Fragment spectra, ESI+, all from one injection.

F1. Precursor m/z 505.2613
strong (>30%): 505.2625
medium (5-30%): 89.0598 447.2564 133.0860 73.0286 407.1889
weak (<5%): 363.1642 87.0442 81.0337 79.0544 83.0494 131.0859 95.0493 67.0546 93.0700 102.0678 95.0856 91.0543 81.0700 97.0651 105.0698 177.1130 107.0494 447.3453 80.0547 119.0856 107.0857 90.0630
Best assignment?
Ion C22H42NaO11+, likely [M+Na]+ of C22H42O11; structure open. Another ion of the same compound would help confirm this. Retention time: 273 s.
Peak formulas, by exact mass: 505.2625 = C22H42NaO11+ precursor | 447.2564 = C20H40NaO9+ (loss of C2H2O2) | 407.1889 = C16H32NaO10+ (loss of C6H10O) | 131.0859 = C10H11+ | 119.0856 = C9H11+ | 107.0857 = C8H11+ | 107.0494 = C7H7O+ | 105.0698 = C8H9+ | 97.0651 = C6H9O+ | 95.0856 = C7H11+ | 95.0493 = C6H7O+ | 93.0700 = C7H9+ | 91.0543 = C7H7+ | 89.0598 = C4H9O2+ | 87.0442 = C4H7O2+ | 83.0494 = C5H7O+ | 81.0700 = C6H9+ | 81.0337 = C5H5O+ | 79.0544 = C6H7+ | 73.0286 = C3H5O2+ | 67.0546 = C5H7+

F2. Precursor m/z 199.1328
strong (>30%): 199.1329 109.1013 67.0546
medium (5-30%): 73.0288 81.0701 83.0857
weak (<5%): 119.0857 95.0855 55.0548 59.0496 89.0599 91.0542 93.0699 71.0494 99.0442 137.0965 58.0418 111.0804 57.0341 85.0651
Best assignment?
The ion is C11H19O3+. Retention time: 253 s.
Peak formulas, by exact mass: 199.1329 = C11H19O3+ precursor | 137.0965 = C9H13O+ (loss of C2H6O2) | 119.0857 = C9H11+ (loss of C2H8O3) | 111.0804 = C7H11O+ (loss of C4H8O2) | 109.1013 = C8H13+ (loss of C3H6O3) | 99.0442 = C5H7O2+ | 95.0855 = C7H11+ | 93.0699 = C7H9+ | 91.0542 = C7H7+ | 85.0651 = C5H9O+ | 83.0857 = C6H11+ | 81.0701 = C6H9+ | 73.0288 = C3H5O2+ | 71.0494 = C4H7O+ | 67.0546 = C5H7+ | 59.0496 = C3H7O+ | 57.0341 = C3H5O+ | 55.0548 = C4H7+

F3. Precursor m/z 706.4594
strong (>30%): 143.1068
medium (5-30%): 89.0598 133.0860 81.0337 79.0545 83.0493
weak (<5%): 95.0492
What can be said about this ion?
Ion C32H68NO15+, likely [M+NH4]+ of C32H64O15; structure open. Retention time: 279 s.
Chance of each structure for C32H64O15 [M+NH4]+: CCCCCC(=O)OCCOCCOCCOCCOCCOCCOCCOCCOCCOCCOCCOCCOCCO (in silico) 0.18 | not listed 0.82
Peak formulas, by exact mass: 143.1068 = C8H15O2+ | 95.0492 = C6H7O+ | 89.0598 = C4H9O2+ | 83.0493 = C5H7O+ | 81.0337 = C5H5O+ | 79.0545 = C6H7+

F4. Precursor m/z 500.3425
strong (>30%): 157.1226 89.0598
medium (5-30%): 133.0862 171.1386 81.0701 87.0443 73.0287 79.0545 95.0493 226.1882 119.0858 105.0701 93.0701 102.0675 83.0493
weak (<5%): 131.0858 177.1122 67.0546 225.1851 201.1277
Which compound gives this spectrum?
Ion C23H50NO10+, likely [M+NH4]+ of C23H46O10; structure open. Retention time: 293 s.
Chance of each structure for C23H46O10 [M+NH4]+: CCCCCCC(=O)OCCOCCOCCOCCOCCOCCOCCOCCO 0.43 | not listed 0.57
Peak formulas, by exact mass: 225.1851 = C14H25O2+ | 201.1277 = C14H17O+ | 171.1386 = C10H19O2+ | 157.1226 = C9H17O2+ | 131.0858 = C10H11+ | 119.0858 = C9H11+ | 105.0701 = C8H9+ | 95.0493 = C6H7O+ | 93.0701 = C7H9+ | 89.0598 = C4H9O2+ | 87.0443 = C4H7O2+ | 83.0493 = C5H7O+ | 81.0701 = C6H9+ | 79.0545 = C6H7+ | 73.0287 = C3H5O2+ | 67.0546 = C5H7+

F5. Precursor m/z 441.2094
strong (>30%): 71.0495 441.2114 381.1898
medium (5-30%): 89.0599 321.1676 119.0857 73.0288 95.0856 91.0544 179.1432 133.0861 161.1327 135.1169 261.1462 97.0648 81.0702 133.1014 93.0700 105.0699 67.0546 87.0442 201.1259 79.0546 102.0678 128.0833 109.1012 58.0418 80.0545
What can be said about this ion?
Ion C20H34NaO9+, likely [M+Na]+ of C20H34O9; structure open. Retention time: 271 s.
Peak formulas, by exact mass: 441.2114 = C20H34NaO9+ precursor | 381.1898 = C18H30NaO7+ (loss of C2H4O2) | 321.1676 = C16H26NaO5+ | 261.1462 = C14H22NaO3+ | 201.1259 = C12H18NaO+ | 179.1432 = C12H19O+ | 161.1327 = C12H17+ | 135.1169 = C10H15+ | 119.0857 = C9H11+ | 109.1012 = C8H13+ | 105.0699 = C8H9+ | 97.0648 = C6H9O+ | 95.0856 = C7H11+ | 93.0700 = C7H9+ | 91.0544 = C7H7+ | 89.0599 = C4H9O2+ | 87.0442 = C4H7O2+ | 81.0702 = C6H9+ | 79.0546 = C6H7+ | 73.0288 = C3H5O2+ | 71.0495 = C4H7O+ | 67.0546 = C5H7+

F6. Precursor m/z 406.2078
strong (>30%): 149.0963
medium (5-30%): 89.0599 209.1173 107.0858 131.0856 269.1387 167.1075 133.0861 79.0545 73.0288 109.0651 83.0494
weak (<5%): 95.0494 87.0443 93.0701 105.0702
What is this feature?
Ion C18H32NO9+, likely [M+NH4]+ of C18H28O9; structure open. Retention time: 257 s.
Chance of each structure for C18H28O9 [M+NH4]+: CC(=O)OCC(OC(C)=O)C1(C)CCC(C(C)(COC(C)=O)OC(C)=O)O1 0.11 | not listed 0.89
Peak formulas, by exact mass: 269.1387 = C14H21O5+ | 209.1173 = C12H17O3+ | 167.1075 = C10H15O2+ | 149.0963 = C10H13O+ | 131.0856 = C10H11+ | 109.0651 = C7H9O+ | 107.0858 = C8H11+ | 105.0702 = C8H9+ | 95.0494 = C6H7O+ | 93.0701 = C7H9+ | 89.0599 = C4H9O2+ | 87.0443 = C4H7O2+ | 83.0494 = C5H7O+ | 79.0545 = C6H7+ | 73.0288 = C3H5O2+

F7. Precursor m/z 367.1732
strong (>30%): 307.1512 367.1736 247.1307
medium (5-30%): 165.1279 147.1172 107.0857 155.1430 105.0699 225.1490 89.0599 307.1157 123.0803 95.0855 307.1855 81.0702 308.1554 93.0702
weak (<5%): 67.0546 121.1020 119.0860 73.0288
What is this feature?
Ion C17H28NaO7+, likely [M+Na]+ of C17H28O7; structure open. Retention time: 280 s.
Peak formulas, by exact mass: 367.1736 = C17H28NaO7+ precursor | 307.1512 = C15H24NaO5+ (loss of C2H4O2) | 307.1157 = C14H20NaO6+ (loss of C3H8O) | 247.1307 = C13H20NaO3+ | 225.1490 = C13H21O3+ | 165.1279 = C11H17O+ | 155.1430 = C10H19O+ | 147.1172 = C11H15+ | 123.0803 = C8H11O+ | 121.1020 = C9H13+ | 119.0860 = C9H11+ | 107.0857 = C8H11+ | 105.0699 = C8H9+ | 95.0855 = C7H11+ | 93.0702 = C7H9+ | 89.0599 = C4H9O2+ | 81.0702 = C6H9+ | 73.0288 = C3H5O2+ | 67.0546 = C5H7+

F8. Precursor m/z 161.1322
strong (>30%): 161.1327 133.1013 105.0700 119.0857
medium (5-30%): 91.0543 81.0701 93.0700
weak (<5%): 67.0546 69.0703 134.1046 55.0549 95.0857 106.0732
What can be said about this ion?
The ion is C12H17+. Retention time: 298 s.
Peak formulas, by exact mass: 161.1327 = C12H17+ precursor | 119.0857 = C9H11+ (loss of C3H6) | 105.0700 = C8H9+ (loss of C4H8) | 95.0857 = C7H11+ (loss of C5H6) | 93.0700 = C7H9+ (loss of C5H8) | 91.0543 = C7H7+ (loss of C5H10) | 81.0701 = C6H9+ (loss of C6H8) | 69.0703 = C5H9+ (loss of C7H8) | 67.0546 = C5H7+ (loss of C7H10) | 55.0549 = C4H7+

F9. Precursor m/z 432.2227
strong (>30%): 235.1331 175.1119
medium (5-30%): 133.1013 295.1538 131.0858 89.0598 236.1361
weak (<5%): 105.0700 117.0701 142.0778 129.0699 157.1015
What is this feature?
Ion C20H34NO9+, likely [M+NH4]+ of C20H30O9; structure open. Class: Carboxylic acids and derivatives. Retention time: 270 s.
Peak formulas, by exact mass: 295.1538 = C16H23O5+ | 235.1331 = C14H19O3+ | 175.1119 = C12H15O+ | 157.1015 = C12H13+ | 131.0858 = C10H11+ | 129.0699 = C10H9+ | 117.0701 = C9H9+ | 105.0700 = C8H9+ | 89.0598 = C4H9O2+

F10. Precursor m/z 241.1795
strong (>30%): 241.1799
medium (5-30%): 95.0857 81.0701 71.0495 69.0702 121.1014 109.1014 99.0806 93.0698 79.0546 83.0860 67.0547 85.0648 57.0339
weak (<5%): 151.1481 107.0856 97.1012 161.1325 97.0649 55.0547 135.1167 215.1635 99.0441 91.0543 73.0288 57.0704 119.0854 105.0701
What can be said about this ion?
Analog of FA 14:1; mass difference +13.9793, +O -H2. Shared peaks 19, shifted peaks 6. Formula C14H24O3, [M+H]+. The scaffold is a hypothesis. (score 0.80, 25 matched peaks). Retention time: 288 s.
Peak formulas, by exact mass: 241.1799 = C14H25O3+ precursor | 135.1167 = C10H15+ | 121.1014 = C9H13+ | 109.1014 = C8H13+ | 107.0856 = C8H11+ | 105.0701 = C8H9+ | 99.0806 = C6H11O+ | 99.0441 = C5H7O2+ | 97.1012 = C7H13+ | 97.0649 = C6H9O+ | 95.0857 = C7H11+ | 93.0698 = C7H9+ | 85.0648 = C5H9O+ | 83.0860 = C6H11+ | 81.0701 = C6H9+ | 79.0546 = C6H7+ | 73.0288 = C3H5O2+ | 71.0495 = C4H7O+ | 69.0702 = C5H9+ | 67.0547 = C5H7+ | 57.0704 = C4H9+ | 57.0339 = C3H5O+ | 55.0547 = C4H7+

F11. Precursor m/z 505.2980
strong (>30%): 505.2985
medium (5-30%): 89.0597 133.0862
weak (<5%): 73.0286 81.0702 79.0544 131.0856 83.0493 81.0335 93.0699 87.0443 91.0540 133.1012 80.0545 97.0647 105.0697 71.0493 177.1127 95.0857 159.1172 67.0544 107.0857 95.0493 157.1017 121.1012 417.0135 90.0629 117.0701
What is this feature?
Ion C23H46NaO10+, likely [M+Na]+ of C23H46O10; structure open. Another ion of the same compound would help confirm this. Retention time: 292 s.
Peak formulas, by exact mass: 505.2985 = C23H46NaO10+ precursor | 159.1172 = C12H15+ | 157.1017 = C12H13+ | 131.0856 = C10H11+ | 121.1012 = C9H13+ | 117.0701 = C9H9+ | 107.0857 = C8H11+ | 105.0697 = C8H9+ | 97.0647 = C6H9O+ | 95.0857 = C7H11+ | 95.0493 = C6H7O+ | 93.0699 = C7H9+ | 91.0540 = C7H7+ | 89.0597 = C4H9O2+ | 87.0443 = C4H7O2+ | 83.0493 = C5H7O+ | 81.0702 = C6H9+ | 81.0335 = C5H5O+ | 79.0544 = C6H7+ | 73.0286 = C3H5O2+ | 71.0493 = C4H7O+ | 67.0544 = C5H7+

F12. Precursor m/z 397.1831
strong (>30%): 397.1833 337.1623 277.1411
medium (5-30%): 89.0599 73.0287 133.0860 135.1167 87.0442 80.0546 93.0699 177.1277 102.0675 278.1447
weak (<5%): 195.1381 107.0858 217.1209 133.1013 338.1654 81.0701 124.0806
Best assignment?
Ion C18H30NaO8+, likely [M+Na]+ of C18H30O8; structure open. Class: Carboxylic acids and derivatives. Retention time: 286 s.
Peak formulas, by exact mass: 397.1833 = C18H30NaO8+ precursor | 337.1623 = C16H26NaO6+ (loss of C2H4O2) | 277.1411 = C14H22NaO4+ | 217.1209 = C12H18NaO2+ | 195.1381 = C12H19O2+ | 177.1277 = C12H17O+ | 135.1167 = C10H15+ | 107.0858 = C8H11+ | 93.0699 = C7H9+ | 89.0599 = C4H9O2+ | 87.0442 = C4H7O2+ | 81.0701 = C6H9+ | 73.0287 = C3H5O2+

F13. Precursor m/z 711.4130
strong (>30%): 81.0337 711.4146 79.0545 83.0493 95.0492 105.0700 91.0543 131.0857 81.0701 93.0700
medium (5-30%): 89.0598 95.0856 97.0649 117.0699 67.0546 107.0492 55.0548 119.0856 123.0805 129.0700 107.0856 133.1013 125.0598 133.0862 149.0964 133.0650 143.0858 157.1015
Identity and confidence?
Ion C32H64NaO15+, likely [M+Na]+ of C32H64O15; structure open. Another ion of the same compound would help confirm this. Retention time: 278 s.
Peak formulas, by exact mass: 711.4146 = C32H64NaO15+ precursor | 157.1015 = C12H13+ | 149.0964 = C10H13O+ | 143.0858 = C11H11+ | 133.0650 = C9H9O+ | 131.0857 = C10H11+ | 129.0700 = C10H9+ | 125.0598 = C7H9O2+ | 123.0805 = C8H11O+ | 119.0856 = C9H11+ | 117.0699 = C9H9+ | 107.0856 = C8H11+ | 107.0492 = C7H7O+ | 105.0700 = C8H9+ | 97.0649 = C6H9O+ | 95.0856 = C7H11+ | 95.0492 = C6H7O+ | 93.0700 = C7H9+ | 91.0543 = C7H7+ | 89.0598 = C4H9O2+ | 83.0493 = C5H7O+ | 81.0701 = C6H9+ | 81.0337 = C5H5O+ | 79.0545 = C6H7+ | 67.0546 = C5H7+ | 55.0548 = C4H7+

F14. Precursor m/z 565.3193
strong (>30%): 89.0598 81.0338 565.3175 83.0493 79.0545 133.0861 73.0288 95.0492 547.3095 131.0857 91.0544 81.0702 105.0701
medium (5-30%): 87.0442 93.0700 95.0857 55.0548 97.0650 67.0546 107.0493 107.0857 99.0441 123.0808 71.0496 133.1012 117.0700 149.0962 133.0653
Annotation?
Precursor ion composition C31H49O7S+; no structure assigned. Retention time: 258 s.
Peak formulas, by exact mass: 565.3175 = C31H49O7S+ precursor | 547.3095 = C31H47O6S+ (loss of H2O) | 149.0962 = C10H13O+ | 133.0653 = C9H9O+ | 131.0857 = C10H11+ | 123.0808 = C8H11O+ | 117.0700 = C9H9+ | 107.0857 = C8H11+ | 107.0493 = C7H7O+ | 105.0701 = C8H9+ | 99.0441 = C5H7O2+ | 97.0650 = C6H9O+ | 95.0857 = C7H11+ | 95.0492 = C6H7O+ | 93.0700 = C7H9+ | 91.0544 = C7H7+ | 87.0442 = C4H7O2+ | 83.0493 = C5H7O+ | 81.0702 = C6H9+ | 81.0338 = C5H5O+ | 79.0545 = C6H7+ | 73.0288 = C3H5O2+ | 71.0496 = C4H7O+ | 67.0546 = C5H7+ | 55.0548 = C4H7+

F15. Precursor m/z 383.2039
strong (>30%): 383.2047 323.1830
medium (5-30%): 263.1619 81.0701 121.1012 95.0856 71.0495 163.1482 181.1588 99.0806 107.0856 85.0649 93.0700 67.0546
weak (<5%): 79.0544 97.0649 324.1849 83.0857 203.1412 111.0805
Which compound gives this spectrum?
Ion C18H32NaO7+, likely [M+Na]+ of C18H32O7; structure open. Retention time: 286 s.
Peak formulas, by exact mass: 383.2047 = C18H32NaO7+ precursor | 323.1830 = C16H28NaO5+ (loss of C2H4O2) | 263.1619 = C14H24NaO3+ | 203.1412 = C12H20NaO+ | 181.1588 = C12H21O+ | 163.1482 = C12H19+ | 121.1012 = C9H13+ | 111.0805 = C7H11O+ | 107.0856 = C8H11+ | 99.0806 = C6H11O+ | 97.0649 = C6H9O+ | 95.0856 = C7H11+ | 93.0700 = C7H9+ | 85.0649 = C5H9O+ | 83.0857 = C6H11+ | 81.0701 = C6H9+ | 79.0544 = C6H7+ | 71.0495 = C4H7O+ | 67.0546 = C5H7+

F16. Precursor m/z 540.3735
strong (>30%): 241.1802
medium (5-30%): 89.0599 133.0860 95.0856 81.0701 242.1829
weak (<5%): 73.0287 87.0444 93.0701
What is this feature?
Ion C26H54NO10+, likely [M+NH4]+ of C26H50O10; structure open. Retention time: 300 s.
Peak formulas, by exact mass: 241.1802 = C14H25O3+ | 95.0856 = C7H11+ | 93.0701 = C7H9+ | 89.0599 = C4H9O2+ | 87.0444 = C4H7O2+ | 81.0701 = C6H9+ | 73.0287 = C3H5O2+

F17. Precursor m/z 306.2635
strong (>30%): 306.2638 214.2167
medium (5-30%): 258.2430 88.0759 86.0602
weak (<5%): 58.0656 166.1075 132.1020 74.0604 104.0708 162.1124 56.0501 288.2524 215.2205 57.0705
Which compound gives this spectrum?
Best ion formula, uncertain: C16H36NO4+. Retention time: 266 s.
Peak formulas, by exact mass: 306.2638 = C16H36NO4+ precursor | 258.2430 = C15H32NO2+ (loss of CH4O2) | 214.2167 = C13H28NO+ (loss of C3H8O3) | 166.1075 = C6H16NO4+ | 162.1124 = C7H16NO3+ | 132.1020 = C6H14NO2+ | 104.0708 = C4H10NO2+ | 88.0759 = C4H10NO+ | 86.0602 = C4H8NO+ | 74.0604 = C3H8NO+ | 58.0656 = C3H8N+ | 57.0705 = C4H9+ | 56.0501 = C3H6N+

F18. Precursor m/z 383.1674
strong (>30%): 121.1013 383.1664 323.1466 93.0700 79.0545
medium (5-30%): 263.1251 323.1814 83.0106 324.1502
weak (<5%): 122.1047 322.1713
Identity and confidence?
Ion C17H28NaO8+, likely [M+Na]+ of C17H28O8; structure open. Retention time: 294 s.
Chance of each structure for C17H28O8 [M+Na]+: 4,6,8-triacetyloxynonan-2-yl acetate, CC(=O)OC(C)CC(CC(CC(C)OC(C)=O)OC(C)=O)OC(C)=O 0.06 | [(2R,3R,4R,5S)-3,4,5-triacetyloxynonan-2-yl] acetate, CCCCC(OC(C)=O)C(OC(C)=O)C(OC(C)=O)C(C)OC(C)=O 0.04 | not listed 0.90
Peak formulas, by exact mass: 383.1664 = C17H28NaO8+ precursor | 323.1466 = C15H24NaO6+ (loss of C2H4O2) | 263.1251 = C13H20NaO4+ | 121.1013 = C9H13+ | 93.0700 = C7H9+ | 83.0106 = C2H4NaO2+ | 79.0545 = C6H7+

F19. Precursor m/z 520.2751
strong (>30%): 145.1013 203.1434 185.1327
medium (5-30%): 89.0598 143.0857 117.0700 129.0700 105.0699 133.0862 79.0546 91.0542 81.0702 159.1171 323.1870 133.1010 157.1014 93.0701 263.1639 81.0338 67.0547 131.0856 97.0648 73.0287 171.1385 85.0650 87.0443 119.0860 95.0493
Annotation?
Ion C24H42NO11+, likely [M+NH4]+ of C24H38O11; structure open. Retention time: 291 s.
Peak formulas, by exact mass: 263.1639 = C16H23O3+ | 203.1434 = C14H19O+ | 185.1327 = C14H17+ | 171.1385 = C10H19O2+ | 159.1171 = C12H15+ | 157.1014 = C12H13+ | 145.1013 = C11H13+ | 143.0857 = C11H11+ | 131.0856 = C10H11+ | 129.0700 = C10H9+ | 119.0860 = C9H11+ | 117.0700 = C9H9+ | 105.0699 = C8H9+ | 97.0648 = C6H9O+ | 95.0493 = C6H7O+ | 93.0701 = C7H9+ | 91.0542 = C7H7+ | 89.0598 = C4H9O2+ | 87.0443 = C4H7O2+ | 85.0650 = C5H9O+ | 81.0702 = C6H9+ | 81.0338 = C5H5O+ | 79.0546 = C6H7+ | 73.0287 = C3H5O2+ | 67.0547 = C5H7+

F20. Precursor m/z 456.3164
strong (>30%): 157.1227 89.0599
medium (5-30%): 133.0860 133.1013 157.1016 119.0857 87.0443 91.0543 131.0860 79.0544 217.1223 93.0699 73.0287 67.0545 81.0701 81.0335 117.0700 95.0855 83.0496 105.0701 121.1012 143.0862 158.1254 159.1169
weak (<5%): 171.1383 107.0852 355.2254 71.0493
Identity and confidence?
Ion C21H46NO9+, likely [M+NH4]+ of C21H42O9; structure open. Retention time: 291 s.
Chance of each structure for C21H42O9 [M+NH4]+: CCCCCCC(=O)OCCOCCOCCOCCOCCOCCOCCO 0.11 | not listed 0.89
Peak formulas, by exact mass: 217.1223 = C14H17O2+ | 171.1383 = C10H19O2+ | 159.1169 = C12H15+ | 157.1227 = C9H17O2+ | 157.1016 = C12H13+ | 143.0862 = C11H11+ | 131.0860 = C10H11+ | 121.1012 = C9H13+ | 119.0857 = C9H11+ | 117.0700 = C9H9+ | 107.0852 = C8H11+ | 105.0701 = C8H9+ | 95.0855 = C7H11+ | 93.0699 = C7H9+ | 91.0543 = C7H7+ | 89.0599 = C4H9O2+ | 87.0443 = C4H7O2+ | 83.0496 = C5H7O+ | 81.0701 = C6H9+ | 81.0335 = C5H5O+ | 79.0544 = C6H7+ | 73.0287 = C3H5O2+ | 71.0493 = C4H7O+ | 67.0545 = C5H7+

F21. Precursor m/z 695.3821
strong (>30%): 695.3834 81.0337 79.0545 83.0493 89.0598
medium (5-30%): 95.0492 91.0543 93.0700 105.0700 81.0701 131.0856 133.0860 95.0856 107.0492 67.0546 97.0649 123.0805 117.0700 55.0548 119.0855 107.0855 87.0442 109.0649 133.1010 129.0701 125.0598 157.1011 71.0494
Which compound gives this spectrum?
Ion C31H60NaO15+, likely [M+Na]+ of C31H60O15; structure open. Another ion of the same compound would help confirm this. Retention time: 248 s.
Peak formulas, by exact mass: 695.3834 = C31H60NaO15+ precursor | 157.1011 = C12H13+ | 131.0856 = C10H11+ | 129.0701 = C10H9+ | 125.0598 = C7H9O2+ | 123.0805 = C8H11O+ | 119.0855 = C9H11+ | 117.0700 = C9H9+ | 109.0649 = C7H9O+ | 107.0855 = C8H11+ | 107.0492 = C7H7O+ | 105.0700 = C8H9+ | 97.0649 = C6H9O+ | 95.0856 = C7H11+ | 95.0492 = C6H7O+ | 93.0700 = C7H9+ | 91.0543 = C7H7+ | 89.0598 = C4H9O2+ | 87.0442 = C4H7O2+ | 83.0493 = C5H7O+ | 81.0701 = C6H9+ | 81.0337 = C5H5O+ | 79.0545 = C6H7+ | 71.0494 = C4H7O+ | 67.0546 = C5H7+ | 55.0548 = C4H7+

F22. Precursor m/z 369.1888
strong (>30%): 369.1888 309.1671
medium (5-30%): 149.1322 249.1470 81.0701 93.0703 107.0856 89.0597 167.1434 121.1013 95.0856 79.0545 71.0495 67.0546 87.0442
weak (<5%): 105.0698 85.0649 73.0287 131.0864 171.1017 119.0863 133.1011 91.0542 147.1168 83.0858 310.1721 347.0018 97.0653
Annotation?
Ion C17H30NaO7+, likely [M+Na]+ of C17H30O7; structure open. Retention time: 279 s.
Peak formulas, by exact mass: 369.1888 = C17H30NaO7+ precursor | 309.1671 = C15H26NaO5+ (loss of C2H4O2) | 249.1470 = C13H22NaO3+ | 171.1017 = C9H15O3+ | 167.1434 = C11H19O+ | 149.1322 = C11H17+ | 147.1168 = C11H15+ | 131.0864 = C10H11+ | 121.1013 = C9H13+ | 119.0863 = C9H11+ | 107.0856 = C8H11+ | 105.0698 = C8H9+ | 97.0653 = C6H9O+ | 95.0856 = C7H11+ | 93.0703 = C7H9+ | 91.0542 = C7H7+ | 89.0597 = C4H9O2+ | 87.0442 = C4H7O2+ | 85.0649 = C5H9O+ | 83.0858 = C6H11+ | 81.0701 = C6H9+ | 79.0545 = C6H7+ | 73.0287 = C3H5O2+ | 71.0495 = C4H7O+ | 67.0546 = C5H7+

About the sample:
Mass spectrometer: Q Exactive
Study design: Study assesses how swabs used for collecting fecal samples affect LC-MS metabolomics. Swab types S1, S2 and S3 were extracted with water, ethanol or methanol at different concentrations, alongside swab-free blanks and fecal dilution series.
Method: C18 RP-UHPLC Q Exactive positive
Run type: blank
Data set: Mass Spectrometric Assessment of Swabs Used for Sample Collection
